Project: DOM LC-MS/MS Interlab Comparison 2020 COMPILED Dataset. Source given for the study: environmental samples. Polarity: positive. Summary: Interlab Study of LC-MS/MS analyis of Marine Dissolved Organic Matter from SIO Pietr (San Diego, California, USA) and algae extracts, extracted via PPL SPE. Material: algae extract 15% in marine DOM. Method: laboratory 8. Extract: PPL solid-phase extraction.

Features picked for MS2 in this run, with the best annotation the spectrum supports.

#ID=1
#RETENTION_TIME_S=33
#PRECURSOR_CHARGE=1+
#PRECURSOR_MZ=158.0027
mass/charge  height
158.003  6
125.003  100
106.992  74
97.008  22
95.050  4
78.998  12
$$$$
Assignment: Unknown.

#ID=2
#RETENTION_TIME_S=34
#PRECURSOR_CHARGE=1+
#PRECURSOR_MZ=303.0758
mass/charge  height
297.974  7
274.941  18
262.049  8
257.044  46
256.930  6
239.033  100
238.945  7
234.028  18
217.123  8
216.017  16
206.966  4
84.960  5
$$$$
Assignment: No annotation.

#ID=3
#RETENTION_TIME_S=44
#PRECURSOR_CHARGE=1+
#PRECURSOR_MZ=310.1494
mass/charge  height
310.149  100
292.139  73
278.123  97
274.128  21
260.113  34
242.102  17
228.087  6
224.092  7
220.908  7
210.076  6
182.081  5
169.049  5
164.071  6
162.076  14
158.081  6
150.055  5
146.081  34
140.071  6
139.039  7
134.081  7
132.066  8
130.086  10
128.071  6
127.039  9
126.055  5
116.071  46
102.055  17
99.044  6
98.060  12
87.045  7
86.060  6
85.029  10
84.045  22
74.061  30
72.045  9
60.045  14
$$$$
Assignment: Likely formula C12H23NO8 ([M+H]+, ion C12H24NO8+). Likely class: Organooxygen compounds.
Assigned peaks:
60.045 C2H6NO+
72.045 C3H6NO+
74.061 C3H8NO+
84.045 C4H6NO+
85.029 C4H5O2+
86.060 C4H8NO+
87.045 C4H7O2+
98.060 C5H8NO+
99.044 C5H7O2+
102.055 C4H8NO2+
116.071 C5H10NO2+
126.055 C6H8NO2+
127.039 C6H7O3+
128.071 C6H10NO2+
130.086 C6H12NO2+
132.066 C5H10NO3+
134.081 C5H12NO3+
139.039 C7H7O3+
140.071 C7H10NO2+
146.081 C6H12NO3+
150.055 C8H8NO2+
158.081 C7H12NO3+
162.076 C6H12NO4+
164.071 C9H10NO2+
169.049 C8H9O4+
182.081 C9H12NO3+
210.076 C10H12NO4+
224.092 C11H14NO4+
228.087 C10H14NO5+
242.102 C11H16NO5+
260.113 C11H18NO6+
274.128 C12H20NO6+
278.123 C11H20NO7+
292.139 C12H22NO7+
310.149 C12H24NO8+ (precursor)

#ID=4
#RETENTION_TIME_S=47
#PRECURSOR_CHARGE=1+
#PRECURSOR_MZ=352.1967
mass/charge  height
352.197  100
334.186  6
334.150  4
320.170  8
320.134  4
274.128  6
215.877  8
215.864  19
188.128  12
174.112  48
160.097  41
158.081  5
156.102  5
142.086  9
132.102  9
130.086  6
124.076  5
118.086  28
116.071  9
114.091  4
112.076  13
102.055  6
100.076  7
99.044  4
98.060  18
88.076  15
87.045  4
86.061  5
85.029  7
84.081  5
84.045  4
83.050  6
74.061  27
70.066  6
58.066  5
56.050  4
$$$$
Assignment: Likely formula C15H29NO8 ([M+H]+, ion C15H30NO8+). Likely class: Organooxygen compounds.
Assigned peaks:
56.050 C3H6N+
58.066 C3H8N+
70.066 C4H8N+
74.061 C3H8NO+
83.050 C5H7O+
84.045 C4H6NO+
84.081 C5H10N+
85.029 C4H5O2+
86.061 C4H8NO+
87.045 C4H7O2+
88.076 C4H10NO+
98.060 C5H8NO+
99.044 C5H7O2+
100.076 C5H10NO+
102.055 C4H8NO2+
112.076 C6H10NO+
114.091 C6H12NO+
116.071 C5H10NO2+
118.086 C5H12NO2+
124.076 C7H10NO+
130.086 C6H12NO2+
132.102 C6H14NO2+
142.086 C7H12NO2+
156.102 C8H14NO2+
158.081 C7H12NO3+
160.097 C7H14NO3+
174.112 C8H16NO3+
188.128 C9H18NO3+
274.128 C12H20NO6+
320.170 C14H26NO7+
334.186 C15H28NO7+
352.197 C15H30NO8+ (precursor)

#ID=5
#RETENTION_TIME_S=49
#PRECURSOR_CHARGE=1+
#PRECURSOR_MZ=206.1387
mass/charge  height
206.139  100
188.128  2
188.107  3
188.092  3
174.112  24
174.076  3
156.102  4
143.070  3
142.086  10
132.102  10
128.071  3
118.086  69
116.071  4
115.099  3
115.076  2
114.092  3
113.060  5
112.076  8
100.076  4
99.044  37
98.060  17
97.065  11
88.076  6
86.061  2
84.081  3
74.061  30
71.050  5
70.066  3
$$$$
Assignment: Composition C9H20NO4+; not identified further.
Assigned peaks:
71.050 C4H7O+
74.061 C3H8NO+
88.076 C4H10NO+
97.065 C6H9O+
98.060 C5H8NO+
99.044 C5H7O2+
100.076 C5H10NO+
112.076 C6H10NO+
113.060 C6H9O2+
114.092 C6H12NO+
116.071 C5H10NO2+
118.086 C5H12NO2+
132.102 C6H14NO2+
142.086 C7H12NO2+
156.102 C8H14NO2+
174.112 C8H16NO3+
206.139 C9H20NO4+ (precursor)

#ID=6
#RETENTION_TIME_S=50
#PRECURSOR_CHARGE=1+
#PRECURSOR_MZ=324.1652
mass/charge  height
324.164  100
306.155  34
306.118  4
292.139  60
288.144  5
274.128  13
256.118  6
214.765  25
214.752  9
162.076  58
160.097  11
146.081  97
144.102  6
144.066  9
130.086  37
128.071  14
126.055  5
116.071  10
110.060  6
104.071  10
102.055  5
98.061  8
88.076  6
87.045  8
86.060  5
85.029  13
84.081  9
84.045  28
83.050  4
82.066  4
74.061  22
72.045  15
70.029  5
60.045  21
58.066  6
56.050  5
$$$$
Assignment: Composition C13H26NO8+; not identified further. Likely class: Organooxygen compounds.
Assigned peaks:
56.050 C3H6N+
58.066 C3H8N+
60.045 C2H6NO+
70.029 C3H4NO+
72.045 C3H6NO+
74.061 C3H8NO+
82.066 C5H8N+
83.050 C5H7O+
84.045 C4H6NO+
84.081 C5H10N+
85.029 C4H5O2+
86.060 C4H8NO+
87.045 C4H7O2+
88.076 C4H10NO+
98.061 C5H8NO+
102.055 C4H8NO2+
104.071 C4H10NO2+
110.060 C6H8NO+
116.071 C5H10NO2+
126.055 C6H8NO2+
128.071 C6H10NO2+
130.086 C6H12NO2+
144.066 C6H10NO3+
144.102 C7H14NO2+
146.081 C6H12NO3+
160.097 C7H14NO3+
162.076 C6H12NO4+
256.118 C12H18NO5+
274.128 C12H20NO6+
292.139 C12H22NO7+
306.155 C13H24NO7+
324.164 C13H26NO8+ (precursor)

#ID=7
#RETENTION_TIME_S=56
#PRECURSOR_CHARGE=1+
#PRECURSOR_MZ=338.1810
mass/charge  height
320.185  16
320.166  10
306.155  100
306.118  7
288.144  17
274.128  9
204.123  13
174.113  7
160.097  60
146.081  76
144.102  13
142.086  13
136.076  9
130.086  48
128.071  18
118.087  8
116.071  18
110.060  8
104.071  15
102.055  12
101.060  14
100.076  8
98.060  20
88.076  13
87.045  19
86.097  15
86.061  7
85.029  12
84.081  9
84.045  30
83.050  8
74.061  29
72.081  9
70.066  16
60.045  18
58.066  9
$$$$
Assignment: Likely formula C14H27NO8 ([M+H]+, ion C14H28NO8+). Likely class: Organooxygen compounds.
Assigned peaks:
58.066 C3H8N+
60.045 C2H6NO+
70.066 C4H8N+
72.081 C4H10N+
74.061 C3H8NO+
83.050 C5H7O+
84.045 C4H6NO+
84.081 C5H10N+
85.029 C4H5O2+
86.061 C4H8NO+
86.097 C5H12N+
87.045 C4H7O2+
88.076 C4H10NO+
98.060 C5H8NO+
100.076 C5H10NO+
101.060 C5H9O2+
102.055 C4H8NO2+
104.071 C4H10NO2+
110.060 C6H8NO+
116.071 C5H10NO2+
118.087 C5H12NO2+
128.071 C6H10NO2+
130.086 C6H12NO2+
136.076 C8H10NO+
142.086 C7H12NO2+
144.102 C7H14NO2+
146.081 C6H12NO3+
160.097 C7H14NO3+
174.113 C8H16NO3+
204.123 C9H18NO4+
274.128 C12H20NO6+
288.144 C13H22NO6+
306.155 C13H24NO7+

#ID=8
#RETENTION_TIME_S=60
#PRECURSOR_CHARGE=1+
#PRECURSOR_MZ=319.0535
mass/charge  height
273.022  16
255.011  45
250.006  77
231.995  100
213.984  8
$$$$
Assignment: Unassigned.

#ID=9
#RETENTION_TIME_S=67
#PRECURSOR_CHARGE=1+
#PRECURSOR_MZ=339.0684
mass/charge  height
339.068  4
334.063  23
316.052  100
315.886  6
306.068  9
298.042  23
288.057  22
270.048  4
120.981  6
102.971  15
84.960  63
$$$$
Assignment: Not annotated.

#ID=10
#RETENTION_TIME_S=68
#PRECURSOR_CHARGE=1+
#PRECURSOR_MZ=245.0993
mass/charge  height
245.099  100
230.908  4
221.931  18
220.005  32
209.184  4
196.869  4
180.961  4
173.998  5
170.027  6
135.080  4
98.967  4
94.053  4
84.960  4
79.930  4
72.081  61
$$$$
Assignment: Not annotated.

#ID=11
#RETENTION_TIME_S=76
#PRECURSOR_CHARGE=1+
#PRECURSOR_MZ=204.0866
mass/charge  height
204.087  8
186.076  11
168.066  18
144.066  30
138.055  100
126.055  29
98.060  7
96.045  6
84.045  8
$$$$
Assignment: Composition C8H14NO5+; not identified further. Likely class: Organooxygen compounds. May be an in-source fragment.
Assigned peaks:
84.045 C4H6NO+
96.045 C5H6NO+
98.060 C5H8NO+
126.055 C6H8NO2+
138.055 C7H8NO2+
144.066 C6H10NO3+
168.066 C8H10NO3+
186.076 C8H12NO4+
204.087 C8H14NO5+ (precursor)

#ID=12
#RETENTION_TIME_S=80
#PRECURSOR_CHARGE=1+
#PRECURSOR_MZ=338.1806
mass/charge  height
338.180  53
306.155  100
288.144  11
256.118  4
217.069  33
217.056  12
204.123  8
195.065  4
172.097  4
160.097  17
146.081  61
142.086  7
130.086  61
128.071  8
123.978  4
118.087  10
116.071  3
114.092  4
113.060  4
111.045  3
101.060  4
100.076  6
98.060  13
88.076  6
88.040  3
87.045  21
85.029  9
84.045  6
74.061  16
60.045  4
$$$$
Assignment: Likely formula C14H27NO8 ([M+H]+, ion C14H28NO8+). Likely class: Organooxygen compounds.
Assigned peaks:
60.045 C2H6NO+
74.061 C3H8NO+
84.045 C4H6NO+
85.029 C4H5O2+
87.045 C4H7O2+
88.076 C4H10NO+
98.060 C5H8NO+
100.076 C5H10NO+
101.060 C5H9O2+
114.092 C6H12NO+
118.087 C5H12NO2+
128.071 C6H10NO2+
130.086 C6H12NO2+
142.086 C7H12NO2+
146.081 C6H12NO3+
160.097 C7H14NO3+
172.097 C8H14NO3+
204.123 C9H18NO4+
256.118 C12H18NO5+
288.144 C13H22NO6+
306.155 C13H24NO7+
338.180 C14H28NO8+ (precursor)
